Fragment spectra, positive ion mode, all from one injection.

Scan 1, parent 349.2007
{"mzs": [107.086, 109.101, 135.081, 159.117, 175.112, 215.143, 217.122, 239.179, 257.190, 261.148, 263.128, 267.174, 275.200, 285.185, 303.195, 313.179, 331.190, 349.201], "intensities": [145, 93, 114, 114, 163, 114, 119, 126, 239, 158, 100, 174, 261, 309, 359, 179, 280, 999], "ann": ["C8H11+", "C8H13+", "C9H11O+", "", "C12H15O+ (C8H14O4 lost)", "C15H19O+ (C5H10O4 lost)", "C14H17O2+ (C6H12O3 lost)", "C18H23+ (C2H6O5 lost)", "C18H25O+ (C2H4O4 lost)", "C16H21O3+ (C4H8O2 lost)", "C15H19O4+ (C5H10O lost)", "C19H23O+ (CH6O4 lost)", "", "C19H25O2+ (CH2O2 + H2O lost)", "C19H27O3+ (CH2O2 lost)", "C20H25O3+ (2 H2O lost)", "C20H27O4+ (H2O lost)", "C20H29O5+ (precursor)"]}
-> Ion formula C20H29O5+; adduct and structure open. Retention time: 363 s.

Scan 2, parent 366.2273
{"mzs": [74.097, 107.086, 109.101, 146.081, 175.112, 197.133, 198.055, 215.143, 239.179, 257.190, 261.149, 267.174, 275.200, 285.185, 303.195, 331.190, 349.201, 350.209], "intensities": [190, 71, 46, 44, 47, 48, 45, 49, 47, 92, 45, 46, 120, 137, 187, 48, 999, 222], "ann": ["", "C8H11+", "C8H13+", "", "C12H15O+ (C8H17NO4 lost)", "C15H17+ (C5H15NO5 lost)", "C12H8NO2+ (C8H24O3 lost)", "C15H19O+ (C5H13NO4 lost)", "C18H23+ (C2H9NO5 lost)", "C18H25O+ (C2H7NO4 lost)", "C16H21O3+ (C4H11NO2 lost)", "C19H23O+ (CH9NO4 lost)", "C18H27O2+ (C2H5NO3 lost)", "C19H25O2+ (CH7NO3 lost)", "C19H27O3+ (CH5NO2 lost)", "C20H27O4+ (H2O + NH3 lost)", "C20H29O5+ (NH3 lost)", "C20H30O5+•"]}
-> Ion formula C20H32NO5+; adduct and structure open. Retention time: 364 s.

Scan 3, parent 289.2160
{"mzs": [71.050, 81.070, 95.086, 105.070, 107.086, 109.101, 119.086, 121.101, 133.101, 135.117, 145.101, 147.117, 159.117, 161.133, 173.132, 201.164, 243.210, 289.216], "intensities": [511, 646, 753, 839, 737, 699, 798, 918, 512, 669, 536, 578, 943, 787, 517, 947, 999, 712], "ann": ["C4H7O+", "C6H9+", "C7H11+ (C12H18O2 lost)", "C8H9+ (C11H20O2 lost)", "C8H11+ (C11H18O2 lost)", "C8H13+ (C11H16O2 lost)", "C9H11+ (C10H18O2 lost)", "", "", "", "", "", "", "C12H17+ (C7H12O2 lost)", "", "C15H21+ (C4H8O2 lost)", "C18H27+ (CH2O2 lost)", "C19H29O2+ (precursor)"]}
-> Ion formula C19H29O2+; adduct and structure open. Retention time: 366 s.

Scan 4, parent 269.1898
{"mzs": [81.070, 95.086, 109.101, 145.101, 147.080, 149.096, 171.080, 171.117, 175.112, 183.117, 185.096, 189.128, 197.132, 199.112, 199.148, 213.127, 227.143, 269.190], "intensities": [266, 353, 272, 257, 264, 340, 667, 262, 258, 239, 251, 238, 330, 258, 228, 342, 654, 999], "ann": ["C6H9+ (C13H16O lost)", "C7H11+ (C12H14O lost)", "C8H13+ (C11H12O lost)", "", "C10H11O+ (C9H14 lost)", "", "C12H11O+ (C7H14 lost)", "C13H15+ (C6H10O lost)", "C12H15O+ (C7H10 lost)", "C14H15+ (C5H10O lost)", "C13H13O+ (C6H12 lost)", "C13H17O+ (C6H8 lost)", "C15H17+ (C4H8O lost)", "C14H15O+ (C5H10 lost)", "C15H19+ (C4H6O lost)", "C15H17O+ (C4H8 lost)", "C16H19O+ (C3H6 lost)", "C19H25O+ (precursor)"]}
-> Ion formula C19H25O+; adduct and structure open. Retention time: 354 s.

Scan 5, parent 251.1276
{"mzs": [60.045, 81.070, 95.086, 107.086, 119.086, 121.028, 145.101, 149.060, 150.063, 155.085, 169.101, 183.117, 197.132, 205.122, 206.126, 209.132, 211.148, 233.117], "intensities": [81, 88, 101, 89, 77, 137, 77, 999, 114, 184, 140, 122, 215, 679, 99, 82, 180, 298], "ann": ["", "C6H9+ (C8H10O4 lost)", "C7H11+ (C7H8O4 lost)", "C8H11+ (C6H8O4 lost)", "C9H11+ (C5H8O4 lost)", "C7H5O2+ (C7H14O2 lost)", "", "C9H9O2+ (C5H10O2 lost)", "", "C12H11+ (C2H8O4 lost)", "C13H13+ (CH6O4 lost)", "", "", "C13H17O2+ (CH2O2 lost)", "", "", "", "C14H17O3+ (H2O lost)"]}
-> Likely formula C14H18O4 ([M+H]+, ion C14H19O4+). Class: Organooxygen compounds. Retention time: 356 s.
Chance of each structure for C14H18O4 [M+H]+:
- 5-(4-ethoxyphenyl)-3-methyl-5-oxopentanoic acid, CCOc1ccc(C(=O)CC(C)CC(=O)O)cc1 (31%)
- 4-(4-ethoxyphenyl)-2,2-dimethyl-4-oxobutanoic acid, CCOc1ccc(C(=O)CC(C)(C)C(=O)O)cc1 (4%)
- other (65%)

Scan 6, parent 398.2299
{"mzs": [57.071, 58.066, 59.050, 69.070, 74.097, 81.070, 85.102, 89.060, 95.086, 100.076, 103.039, 103.075, 107.086, 121.102, 167.107, 171.117, 211.148, 398.230], "intensities": [39, 262, 30, 26, 322, 24, 56, 68, 24, 138, 113, 26, 48, 25, 35, 80, 41, 999], "ann": ["C4H9+", "C3H8N+", "C3H7O+", "C5H9+", "C4H12N+", "C6H9+", "C6H13+", "", "C7H11+", "C5H10NO+", "C4H7O3+", "C5H11O2+", "C8H11+", "", "C10H15O2+", "C13H15+", "C16H19+ (C6H14NNaO4 lost)", "C22H33NNaO4+ (precursor)"]}
-> Ion formula C22H33NNaO4+; adduct and structure open. This ion alone may not settle the call. Retention time: 361 s.

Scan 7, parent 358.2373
{"mzs": [81.070, 105.070, 131.086, 143.086, 155.085, 156.089, 169.101, 183.117, 197.133, 201.091, 211.148, 212.151, 239.143, 253.195, 257.153, 258.157, 299.200], "intensities": [31, 29, 85, 25, 154, 24, 34, 21, 39, 22, 999, 195, 24, 81, 227, 51, 52], "ann": ["", "", "", "", "C12H11+", "", "", "", "", "", "C16H19+ (C6H13NO3 lost)", "", "", "C19H25+ (C3H7NO3 lost)", "C17H21O2+ (C5H11NO lost)", "", ""]}
-> Ion formula C22H32NO3+; adduct and structure open. Retention time: 356 s.

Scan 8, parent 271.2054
{"mzs": [71.050, 93.070, 107.086, 119.086, 121.101, 123.081, 125.096, 135.080, 135.117, 137.096, 145.101, 147.117, 163.112, 169.101, 197.132, 199.148, 253.195, 271.205], "intensities": [302, 413, 361, 367, 652, 520, 621, 435, 278, 406, 278, 999, 298, 270, 461, 409, 585, 520], "ann": ["C4H7O+", "C7H9+ (C12H18O lost)", "C8H11+ (C11H16O lost)", "C9H11+ (C10H16O lost)", "", "C8H11O+ (C11H16 lost)", "C8H13O+ (C11H14 lost)", "C9H11O+ (C10H16 lost)", "", "C9H13O+ (C10H14 lost)", "", "", "C11H15O+ (C8H12 lost)", "C13H13+ (C6H14O lost)", "C15H17+ (C4H10O lost)", "C15H19+ (C4H8O lost)", "C19H25+ (H2O lost)", "C19H27O+ (precursor)"]}
-> Ion formula C19H27O+; adduct and structure open. Retention time: 367 s.

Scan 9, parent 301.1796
{"mzs": [149.096, 157.065, 171.080, 173.096, 185.096, 185.133, 195.117, 198.104, 199.111, 212.119, 213.127, 214.131, 215.141, 241.123, 255.174, 256.178, 259.133, 301.179], "intensities": [45, 29, 108, 29, 41, 33, 46, 40, 32, 47, 999, 184, 32, 37, 516, 118, 30, 133], "ann": ["", "", "C12H11O+ (C7H14O2 lost)", "", "C13H13O+ (C6H12O2 lost)", "", "C15H15+ (C4H10O3 lost)", "", "", "", "C15H17O+ (C4H8O2 lost)", "", "", "", "C18H23O+ (CH2O2 lost)", "", "", "C19H25O3+ (precursor)"]}
-> Ion formula C19H25O3+; adduct and structure open. Retention time: 358 s.

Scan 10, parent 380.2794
{"mzs": [74.097, 81.070, 93.070, 95.086, 107.086, 109.101, 121.101, 123.117, 125.096, 147.117, 149.096, 167.106, 181.122, 253.195, 271.205, 272.209, 317.211, 318.214], "intensities": [999, 150, 126, 139, 465, 162, 294, 784, 134, 313, 193, 315, 261, 193, 810, 179, 844, 226], "ann": ["", "C6H9+", "C7H9+", "C7H11+", "C8H11+", "C8H13+", "", "", "C8H13O+", "", "", "C10H15O2+", "C11H17O2+ (C11H21NO2 lost)", "C19H25+ (C3H13NO4 lost)", "C19H27O+ (C3H11NO3 lost)", "", "C20H29O3+ (C2H9NO lost)", ""]}
-> Ion formula C22H38NO4+; adduct and structure open. Retention time: 366 s.

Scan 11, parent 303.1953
{"mzs": [81.070, 93.070, 95.086, 105.070, 107.086, 109.101, 119.086, 121.101, 123.081, 133.101, 145.101, 147.117, 159.117, 257.190, 267.174, 285.185, 287.200, 303.195], "intensities": [101, 86, 122, 67, 114, 83, 92, 87, 90, 79, 84, 79, 74, 88, 67, 174, 71, 999], "ann": ["C6H9+", "C7H9+", "C7H11+", "C8H9+ (C11H18O3 lost)", "C8H11+ (C11H16O3 lost)", "C8H13+ (C11H14O3 lost)", "C9H11+ (C10H16O3 lost)", "", "", "", "", "", "", "C18H25O+ (CH2O2 lost)", "C19H23O+ (2 H2O lost)", "C19H25O2+ (H2O lost)", "", "C19H27O3+ (precursor)"]}
-> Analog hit: a known compound | C=C1CCC2C(C)(C(=O)O)CCCC2(C)C1CCC(=CCO)CO | [M+H-H2O]+ | delta -16.0313 | -CH4. That gives C19H27O3+. Treat the relationship as a lead only. Retention time: 354 s.

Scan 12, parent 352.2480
{"mzs": [71.050, 74.097, 93.070, 105.070, 119.086, 121.101, 123.117, 131.086, 145.101, 197.133, 199.148, 201.164, 202.167, 247.169, 253.195, 271.205, 272.209, 317.211], "intensities": [125, 81, 131, 55, 91, 62, 59, 93, 74, 115, 117, 999, 182, 71, 135, 476, 123, 112], "ann": ["C4H7O+", "", "C7H9+", "C8H9+", "C9H11+", "", "", "", "", "", "", "C15H21+ (C5H13NO4 lost)", "", "C16H23O2+ (C4H11NO2 lost)", "C19H25+ (CH9NO4 lost)", "C19H27O+ (CH7NO3 lost)", "", "C20H29O3+ (H2O + NH3 lost)"]}
-> Likely formula C20H30O4 ([M+NH4]+, ion C20H34NO4+). Retention time: 365 s.

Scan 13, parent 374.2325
{"mzs": [74.097, 95.086, 107.086, 109.102, 147.080, 147.117, 149.096, 161.096, 251.179, 253.195, 269.190, 270.193, 271.205, 315.195, 317.210, 333.206, 334.208, 357.075], "intensities": [190, 145, 162, 214, 224, 143, 158, 227, 134, 153, 758, 168, 183, 569, 268, 999, 213, 250], "ann": ["C4H12N+", "C7H11+", "C8H11+", "C8H13+", "C10H11O+", "", "", "C11H13O+", "C19H23+ (C3H9NO4 lost)", "C19H25+ (C3H7NO4 lost)", "C19H25O+ (C3H7NO3 lost)", "", "", "C20H27O3+ (C2H5NO lost)", "", "C20H29O4+ (C2H3N lost)", "", ""]}
-> Ion formula C22H32NO4+; adduct and structure open. Retention time: 366 s.

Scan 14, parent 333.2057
{"mzs": [81.070, 95.086, 107.086, 109.101, 121.101, 147.117, 159.117, 161.096, 213.127, 241.195, 251.179, 259.169, 269.189, 271.205, 287.199, 315.195, 316.198, 333.206], "intensities": [184, 173, 241, 398, 259, 142, 139, 196, 138, 153, 384, 141, 499, 185, 311, 999, 259, 974], "ann": ["C6H9+", "C7H11+", "C8H11+", "C8H13+", "", "", "", "C11H13O+ (C9H16O3 lost)", "C15H17O+ (C5H12O3 lost)", "C18H25+ (C2H4O4 lost)", "C19H23+ (CH6O4 lost)", "C17H23O2+ (C3H6O2 lost)", "C19H25O+ (CH2O2 + H2O lost)", "C19H27O+ (CH2O3 lost)", "", "C20H27O3+ (H2O lost)", "", "C20H29O4+ (precursor)"]}
-> Likely formula C20H28O4 ([M+H]+, ion C20H29O4+). Retention time: 364 s.

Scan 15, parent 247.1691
{"mzs": [81.070, 93.070, 95.086, 105.070, 107.086, 119.086, 121.101, 131.086, 133.101, 145.101, 159.117, 175.148, 189.127, 201.164, 202.167, 203.144, 231.138, 247.169], "intensities": [147, 336, 119, 122, 136, 139, 230, 89, 104, 351, 163, 116, 118, 999, 181, 95, 93, 203], "ann": ["C6H9+ (C10H14O2 lost)", "C7H9+ (C9H14O2 lost)", "C7H11+ (C9H12O2 lost)", "C8H9+ (C8H14O2 lost)", "C8H11+ (C8H12O2 lost)", "C9H11+ (C7H12O2 lost)", "", "", "", "", "", "C13H19+ (C3H4O2 lost)", "C13H17O+ (C3H6O lost)", "C15H21+ (CH2O2 lost)", "", "C14H19O+ (C2H4O lost)", "C15H19O2+ (CH4 lost)", "C16H23O2+ (precursor)"]}
-> Likely formula C16H22O2 ([M+H]+, ion C16H23O2+). Retention time: 367 s.

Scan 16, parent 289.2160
{"mzs": [81.070, 93.070, 95.086, 107.086, 109.101, 119.086, 121.101, 123.117, 133.101, 135.117, 145.101, 147.117, 159.117, 173.132, 187.148, 201.164, 243.210, 289.216], "intensities": [348, 292, 473, 460, 408, 293, 389, 337, 301, 570, 334, 346, 431, 300, 409, 279, 999, 502], "ann": ["C6H9+", "C7H9+ (C12H20O2 lost)", "C7H11+ (C12H18O2 lost)", "C8H11+ (C11H18O2 lost)", "C8H13+ (C11H16O2 lost)", "C9H11+ (C10H18O2 lost)", "", "", "", "", "", "", "", "", "C14H19+ (C5H10O2 lost)", "C15H21+ (C4H8O2 lost)", "C18H27+ (CH2O2 lost)", "C19H29O2+ (precursor)"]}
-> Ion formula C19H29O2+; adduct and structure open. Class: Prenol lipids. Retention time: 351 s.

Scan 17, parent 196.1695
{"mzs": [60.045, 61.048, 74.097, 81.070, 82.074, 95.086, 137.132, 138.136, 196.169], "intensities": [955, 23, 37, 999, 67, 77, 460, 52, 515], "ann": ["C2H6NO+ (C10H16 lost)", "", "", "C6H9+ (C6H13NO lost)", "", "C7H11+ (C5H11NO lost)", "C10H17+ (C2H5NO lost)", "", "C12H22NO+ (precursor)"]}
-> Likely formula C12H21NO ([M+H]+, ion C12H22NO+). Retention time: 351 s.
Chance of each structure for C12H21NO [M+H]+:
- N-(2,3,3-trimethyl-2-bicyclo[2.2.1]heptanyl)acetamide, CC(=O)NC1(C)C2CCC(C2)C1(C)C (33%)
- N-[2-(4-methylcyclohex-3-en-1-yl)propan-2-yl]acetamide, CC(=O)NC(C)(C)C1CC=C(C)CC1 (7%)
- N-(1,3,3-trimethyl-2-bicyclo[2.2.1]heptanyl)acetamide, CC(=O)NC1C2(C)CCC(C2)C1(C)C (5%)
- N-(1,7,7-trimethyl-2-bicyclo[2.2.1]heptanyl)acetamide, CC(=O)NC1CC2CCC1(C)C2(C)C (5%)
- CC(=O)NC12CCC(C1)C(C)(C)C2C (4%)
- other (46%)

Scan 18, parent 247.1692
{"mzs": [81.070, 83.050, 95.086, 107.086, 109.101, 119.086, 123.044, 123.081, 123.117, 145.101, 159.117, 173.096, 201.164, 207.138, 219.174, 229.159, 231.138, 247.169], "intensities": [216, 208, 365, 217, 475, 202, 282, 210, 181, 210, 196, 172, 316, 999, 181, 384, 200, 682], "ann": ["C6H9+ (C10H14O2 lost)", "C5H7O+ (C11H16O lost)", "C7H11+ (C9H12O2 lost)", "C8H11+ (C8H12O2 lost)", "C8H13+ (C8H10O2 lost)", "C9H11+ (C7H12O2 lost)", "C7H7O2+ (C9H16 lost)", "C8H11O+ (C8H12O lost)", "", "", "", "C12H13O+ (C4H10O lost)", "C15H21+ (CH2O2 lost)", "C13H19O2+ (C3H4 lost)", "C15H23O+ (CO lost)", "C16H21O+ (H2O lost)", "C15H19O2+ (CH4 lost)", "C16H23O2+ (precursor)"]}
-> Ion formula C16H23O2+; adduct and structure open. Retention time: 354 s.

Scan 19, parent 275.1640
{"mzs": [81.070, 95.086, 99.081, 105.070, 107.086, 109.101, 119.086, 121.101, 123.044, 133.101, 145.101, 147.117, 159.117, 173.132, 217.159, 229.159, 229.195, 275.164], "intensities": [175, 216, 128, 120, 229, 152, 124, 175, 999, 175, 127, 134, 167, 210, 157, 170, 245, 423], "ann": ["C6H9+ (C11H14O3 lost)", "C7H11+ (C10H12O3 lost)", "C6H11O+ (C11H12O2 lost)", "C8H9+ (C9H14O3 lost)", "C8H11+ (C9H12O3 lost)", "C8H13+ (C9H10O3 lost)", "C9H11+ (C8H12O3 lost)", "", "C7H7O2+ (C10H16O lost)", "", "", "", "", "", "C15H21O+ (C2H2O2 lost)", "C16H21O+ (CH2O2 lost)", "", "C17H23O3+ (precursor)"]}
-> Ion formula C17H23O3+; adduct and structure open. Retention time: 365 s.

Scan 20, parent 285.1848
{"mzs": [81.070, 93.070, 95.086, 105.070, 107.086, 109.101, 119.086, 131.086, 133.101, 145.101, 157.101, 159.117, 171.117, 173.133, 183.117, 185.133, 197.132, 285.185], "intensities": [402, 297, 425, 325, 440, 388, 386, 300, 439, 676, 368, 416, 585, 410, 309, 326, 312, 999], "ann": ["C6H9+", "C7H9+ (C12H16O2 lost)", "C7H11+ (C12H14O2 lost)", "C8H9+ (C11H16O2 lost)", "C8H11+ (C11H14O2 lost)", "C8H13+ (C11H12O2 lost)", "C9H11+ (C10H14O2 lost)", "", "", "", "C12H13+ (C7H12O2 lost)", "", "C13H15+ (C6H10O2 lost)", "", "C14H15+ (C5H10O2 lost)", "C14H17+ (C5H8O2 lost)", "C15H17+ (C4H8O2 lost)", "C19H25O2+ (precursor)"]}
-> Ion formula C19H25O2+; adduct and structure open. Retention time: 357 s.

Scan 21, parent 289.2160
{"mzs": [71.050, 81.070, 93.070, 95.086, 105.070, 107.086, 109.101, 119.086, 121.101, 133.101, 135.117, 145.101, 147.117, 159.117, 229.158, 243.210, 271.205, 289.216], "intensities": [404, 510, 376, 564, 432, 481, 622, 443, 581, 366, 507, 375, 400, 401, 347, 615, 426, 999], "ann": ["C4H7O+", "C6H9+", "C7H9+ (C12H20O2 lost)", "C7H11+ (C12H18O2 lost)", "C8H9+ (C11H20O2 lost)", "C8H11+ (C11H18O2 lost)", "C8H13+ (C11H16O2 lost)", "C9H11+ (C10H18O2 lost)", "", "", "", "", "", "", "C16H21O+ (C3H8O lost)", "C18H27+ (CH2O2 lost)", "C19H27O+ (H2O lost)", "C19H29O2+ (precursor)"]}
-> Ion formula C19H29O2+; adduct and structure open. Retention time: 357 s.

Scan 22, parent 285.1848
{"mzs": [81.070, 95.086, 107.086, 109.101, 119.086, 133.101, 147.080, 159.117, 165.091, 171.117, 183.117, 185.133, 197.132, 225.127, 227.143, 239.179, 241.195, 285.185], "intensities": [269, 325, 240, 287, 234, 235, 559, 263, 285, 231, 241, 254, 356, 229, 534, 508, 228, 999], "ann": ["C6H9+", "C7H11+ (C12H14O2 lost)", "C8H11+ (C11H14O2 lost)", "C8H13+ (C11H12O2 lost)", "C9H11+ (C10H14O2 lost)", "", "C10H11O+ (C9H14O lost)", "", "C10H13O2+ (C9H12 lost)", "C13H15+ (C6H10O2 lost)", "C14H15+ (C5H10O2 lost)", "C14H17+ (C5H8O2 lost)", "C15H17+ (C4H8O2 lost)", "C16H17O+ (C3H8O lost)", "C16H19O+ (C3H6O lost)", "C18H23+ (CH2O2 lost)", "C18H25+ (CO2 lost)", "C19H25O2+ (precursor)"]}
-> Ion formula C19H25O2+; adduct and structure open. Retention time: 364 s.

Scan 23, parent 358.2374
{"mzs": [81.070, 95.086, 107.086, 121.101, 123.117, 131.086, 133.101, 145.101, 155.085, 159.117, 197.133, 211.148, 212.152, 253.195, 254.198, 257.154, 299.200, 300.203], "intensities": [90, 82, 87, 74, 166, 123, 83, 79, 194, 85, 132, 999, 195, 351, 85, 215, 252, 69], "ann": ["C6H9+", "C7H11+", "C8H11+", "", "", "", "", "", "C12H11+", "", "C15H17+ (C7H15NO3 lost)", "C16H19+ (C6H13NO3 lost)", "", "C19H25+ (C3H7NO3 lost)", "", "C17H21O2+ (C5H11NO lost)", "C20H27O2+ (C2H5NO lost)", ""]}
-> Ion formula C22H32NO3+; adduct and structure open. Class: Prenol lipids. Retention time: 361 s.

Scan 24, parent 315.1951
{"mzs": [69.071, 95.086, 149.096, 150.099, 171.080, 175.112, 185.096, 189.127, 199.112, 213.127, 227.143, 228.146, 237.126, 255.138, 269.190, 270.193, 297.185, 315.195], "intensities": [82, 86, 668, 79, 532, 218, 95, 110, 99, 217, 739, 136, 80, 114, 999, 250, 110, 171], "ann": ["C5H9+", "C7H11+", "", "", "C12H11O+ (C8H16O2 lost)", "C12H15O+ (C8H12O2 lost)", "C13H13O+ (C7H14O2 lost)", "C13H17O+ (C7H10O2 lost)", "C14H15O+ (C6H12O2 lost)", "C15H17O+ (C5H10O2 lost)", "C16H19O+ (C4H8O2 lost)", "", "", "C17H19O2+ (C3H8O lost)", "C19H25O+ (CH2O2 lost)", "", "C20H25O2+ (H2O lost)", "C20H27O3+ (precursor)"]}
-> Ion formula C20H27O3+; adduct and structure open. Retention time: 352 s.

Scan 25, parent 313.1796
{"mzs": [107.086, 145.065, 147.080, 157.101, 159.080, 160.084, 161.097, 169.101, 171.080, 171.117, 185.096, 186.099, 197.096, 211.112, 252.151, 267.174, 269.189, 313.179], "intensities": [49, 104, 58, 91, 999, 131, 48, 44, 47, 43, 817, 131, 111, 147, 75, 123, 89, 692], "ann": ["C8H11+", "C10H9O+ (C10H16O2 lost)", "C10H11O+ (C10H14O2 lost)", "C12H13+ (C8H12O3 lost)", "C11H11O+ (C9H14O2 lost)", "", "C11H13O+ (C9H12O2 lost)", "C13H13+ (C7H12O3 lost)", "C12H11O+ (C8H14O2 lost)", "C13H15+ (C7H10O3 lost)", "C13H13O+ (C7H12O2 lost)", "", "C14H13O+ (C6H12O2 lost)", "C15H15O+ (C5H10O2 lost)", "", "C19H23O+ (CH2O2 lost)", "", "C20H25O3+ (precursor)"]}
-> Ion formula C20H25O3+; adduct and structure open. Retention time: 357 s.

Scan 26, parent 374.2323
{"mzs": [74.097, 95.086, 107.086, 145.101, 147.117, 149.096, 163.039, 171.080, 175.112, 213.127, 227.143, 253.195, 269.190, 270.193, 271.204, 299.200, 315.195, 316.195], "intensities": [509, 148, 157, 155, 141, 504, 387, 244, 160, 155, 513, 145, 999, 245, 181, 156, 597, 132], "ann": ["", "C7H11+", "C8H11+", "", "", "", "C9H7O3+", "C12H11O+", "C12H15O+ (C10H17NO3 lost)", "C15H17O+ (C7H15NO3 lost)", "C16H19O+ (C6H13NO3 lost)", "C19H25+ (C3H7NO4 lost)", "C19H25O+ (C3H7NO3 lost)", "", "", "", "", ""]}
-> Ion formula C22H32NO4+; adduct and structure open. Retention time: 351 s.

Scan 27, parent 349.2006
{"mzs": [71.050, 107.086, 121.101, 145.101, 147.117, 159.117, 173.132, 175.112, 189.127, 199.112, 215.143, 217.122, 261.148, 263.128, 285.185, 303.195, 331.190, 349.199], "intensities": [344, 240, 267, 387, 234, 288, 251, 349, 306, 508, 392, 546, 999, 747, 595, 622, 428, 550], "ann": ["C4H7O+", "C8H11+", "", "", "", "", "", "C12H15O+ (C8H14O4 lost)", "C13H17O+ (C7H12O4 lost)", "C14H15O+ (C6H14O4 lost)", "C15H19O+ (C5H10O4 lost)", "C14H17O2+ (C6H12O3 lost)", "C16H21O3+ (C4H8O2 lost)", "C15H19O4+ (C5H10O lost)", "C19H25O2+ (CH2O2 + H2O lost)", "C19H27O3+ (CH2O2 lost)", "C20H27O4+ (H2O lost)", "C20H29O5+ (precursor)"]}
-> Likely formula C20H28O5 ([M+H]+, ion C20H29O5+). Retention time: 357 s.

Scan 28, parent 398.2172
{"mzs": [58.066, 71.050, 74.097, 100.076, 107.086, 121.101, 149.096, 151.075, 167.107, 168.110, 171.117, 211.148, 281.153, 299.164, 300.167, 317.174, 357.242, 381.243], "intensities": [397, 101, 757, 194, 576, 141, 154, 166, 999, 123, 200, 121, 189, 499, 117, 129, 162, 124], "ann": ["", "C4H7O+", "", "", "C8H11+", "", "", "C9H11O2+", "C10H15O2+", "", "C13H15+", "C16H19+ (C4H13NO7 lost)", "C19H21O2+ (CH11NO5 lost)", "C19H23O3+ (CH9NO4 lost)", "", "", "", ""]}
-> Ion formula C20H32NO7+; adduct and structure open. Retention time: 363 s.

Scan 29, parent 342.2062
{"mzs": [74.097, 95.086, 107.086, 131.086, 147.080, 195.117, 201.091, 223.112, 227.106, 240.114, 241.121, 265.159, 283.169, 283.205, 285.221, 300.195, 301.203, 342.206], "intensities": [455, 154, 164, 154, 351, 262, 459, 487, 154, 156, 171, 610, 510, 170, 229, 999, 219, 759], "ann": ["C4H12N+", "C7H11+", "C8H11+", "", "C10H11O+ (C11H17NO2 lost)", "C15H15+ (C6H13NO3 lost)", "C13H13O2+ (C8H15NO lost)", "C16H15O+ (C5H13NO2 lost)", "", "C16H16O2+•", "", "C19H21O+ (C2H7NO2 lost)", "C19H23O2+ (C2H5NO lost)", "C20H27O+ (CHNO2 lost)", "", "C19H26NO2+ (C2H2O lost)", "", "C21H28NO3+ (precursor)"]}
-> Ion formula C21H28NO3+; adduct and structure open. Retention time: 356 s.

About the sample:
Source given for the study: environmental samples
Acquired on: Q Exactive HF
Study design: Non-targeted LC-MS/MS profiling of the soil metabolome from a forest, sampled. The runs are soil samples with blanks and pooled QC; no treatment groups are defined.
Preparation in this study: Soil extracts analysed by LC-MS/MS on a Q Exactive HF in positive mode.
Setting: forest
Method: positive mode LC-MS/MS, Q Exactive HF
Material: forest soil
Data set: Tuebingen Forest Soil Meta-Metabolome
